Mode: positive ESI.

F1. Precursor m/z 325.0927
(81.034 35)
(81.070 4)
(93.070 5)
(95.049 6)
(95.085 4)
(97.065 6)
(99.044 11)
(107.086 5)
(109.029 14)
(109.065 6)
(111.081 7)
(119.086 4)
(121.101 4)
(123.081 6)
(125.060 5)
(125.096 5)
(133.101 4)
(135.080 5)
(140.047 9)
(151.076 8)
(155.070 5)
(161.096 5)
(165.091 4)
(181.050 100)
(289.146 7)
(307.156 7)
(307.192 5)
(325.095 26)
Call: Composition C15H17O8+; not identified further. Estimated probability 0.97. RT = 198 s.
Candidates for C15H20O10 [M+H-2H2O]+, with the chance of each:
16% COc1cc(C(=O)OCC2OC(O)C(O)C(O)C2O)cc(OC)c1O
84% something else

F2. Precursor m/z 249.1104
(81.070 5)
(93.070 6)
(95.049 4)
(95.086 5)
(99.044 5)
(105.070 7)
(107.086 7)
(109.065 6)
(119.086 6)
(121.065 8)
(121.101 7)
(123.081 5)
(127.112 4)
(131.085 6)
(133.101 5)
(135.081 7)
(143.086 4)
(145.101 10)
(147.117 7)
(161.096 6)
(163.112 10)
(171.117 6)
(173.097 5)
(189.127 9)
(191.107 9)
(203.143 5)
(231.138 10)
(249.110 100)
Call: Ion C12H18NaO4+, likely [M+Na]+ of C12H18O4; structure open. Another ion of the same compound would help confirm this. Estimated probability 0.91. RT = 223 s

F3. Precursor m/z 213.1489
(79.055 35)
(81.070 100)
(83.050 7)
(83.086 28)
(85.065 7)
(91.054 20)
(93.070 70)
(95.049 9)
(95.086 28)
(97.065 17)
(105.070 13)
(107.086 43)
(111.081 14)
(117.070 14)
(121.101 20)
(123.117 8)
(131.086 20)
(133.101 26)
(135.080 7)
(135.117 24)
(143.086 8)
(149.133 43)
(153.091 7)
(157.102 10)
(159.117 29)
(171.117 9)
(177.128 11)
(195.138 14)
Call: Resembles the [M+H-H2O]+ spectrum of Brassylic acid (O=C(O)CCCCCCCCCCCC(=O)O, m/z 227.1642); the precursor differs by -CH2. Ion formula C12H21O3+. The formula is firmer than the structure. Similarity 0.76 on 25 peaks. RT = 251 s

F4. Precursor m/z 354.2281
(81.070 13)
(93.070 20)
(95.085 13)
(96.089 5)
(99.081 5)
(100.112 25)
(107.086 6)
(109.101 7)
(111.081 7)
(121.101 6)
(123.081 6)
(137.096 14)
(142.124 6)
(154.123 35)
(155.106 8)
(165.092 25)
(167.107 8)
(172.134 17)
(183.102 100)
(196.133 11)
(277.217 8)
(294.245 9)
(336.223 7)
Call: Peaks explained: 183.102 C10H15O3+, 154.123 C9H16NO+, 100.112 C6H14N+. Composition C19H32NO5+; not identified further. Estimated probability 0.99. RT = 316 s

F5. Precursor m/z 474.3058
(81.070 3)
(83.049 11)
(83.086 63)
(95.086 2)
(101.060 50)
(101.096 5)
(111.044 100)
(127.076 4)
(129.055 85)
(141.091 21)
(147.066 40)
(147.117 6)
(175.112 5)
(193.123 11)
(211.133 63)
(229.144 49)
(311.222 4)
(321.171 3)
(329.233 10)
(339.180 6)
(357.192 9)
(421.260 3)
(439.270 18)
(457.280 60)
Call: Ion C24H44NO8+, likely [M+NH4]+ of C24H40O8; structure open. Estimated probability 0.95. RT = 368 s.
Candidates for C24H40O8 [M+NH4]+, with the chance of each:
21% O=C1CCCCC(=O)OCCCCCCOC(=O)CCCCC(=O)OCCCCCCO1 (in silico)
79% something else

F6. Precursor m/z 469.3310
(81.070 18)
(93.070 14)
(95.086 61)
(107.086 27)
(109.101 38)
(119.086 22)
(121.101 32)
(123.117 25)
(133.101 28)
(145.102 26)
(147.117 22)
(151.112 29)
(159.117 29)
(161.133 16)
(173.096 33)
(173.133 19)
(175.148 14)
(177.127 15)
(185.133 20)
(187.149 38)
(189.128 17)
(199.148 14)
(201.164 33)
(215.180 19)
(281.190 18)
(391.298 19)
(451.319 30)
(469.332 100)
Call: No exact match. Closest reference: Alisol B 23-acetate, CC(=O)OC(CC(C)C1=C2CC(O)C3C4(C)CCC(=O)C(C)(C)C4CCC3(C)C2(C)CC1)C1OC1(C)C ([M+H-H2O]+ 497.3625), shifted by -28.0313 (-C2H4). That gives C30H45O4+. The link is tentative. RT = 403 s

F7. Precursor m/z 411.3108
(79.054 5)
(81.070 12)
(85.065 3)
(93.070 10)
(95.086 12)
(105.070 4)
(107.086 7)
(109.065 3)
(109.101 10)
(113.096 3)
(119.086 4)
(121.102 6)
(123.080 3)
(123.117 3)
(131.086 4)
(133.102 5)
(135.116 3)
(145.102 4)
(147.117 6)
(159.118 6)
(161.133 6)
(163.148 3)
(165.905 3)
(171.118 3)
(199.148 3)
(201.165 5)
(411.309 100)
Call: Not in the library, but it fragments like MG 18:3 offset by +58.0419 = +C3H6O. That gives C24H42O5 ([M+H]+). The formula is firmer than the structure. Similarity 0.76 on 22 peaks. RT = 426 s

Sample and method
Organism listed for the study: Homo sapiens
Acquired on: Q Exactive
Run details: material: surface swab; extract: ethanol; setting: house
Project: Homechem LCMS data
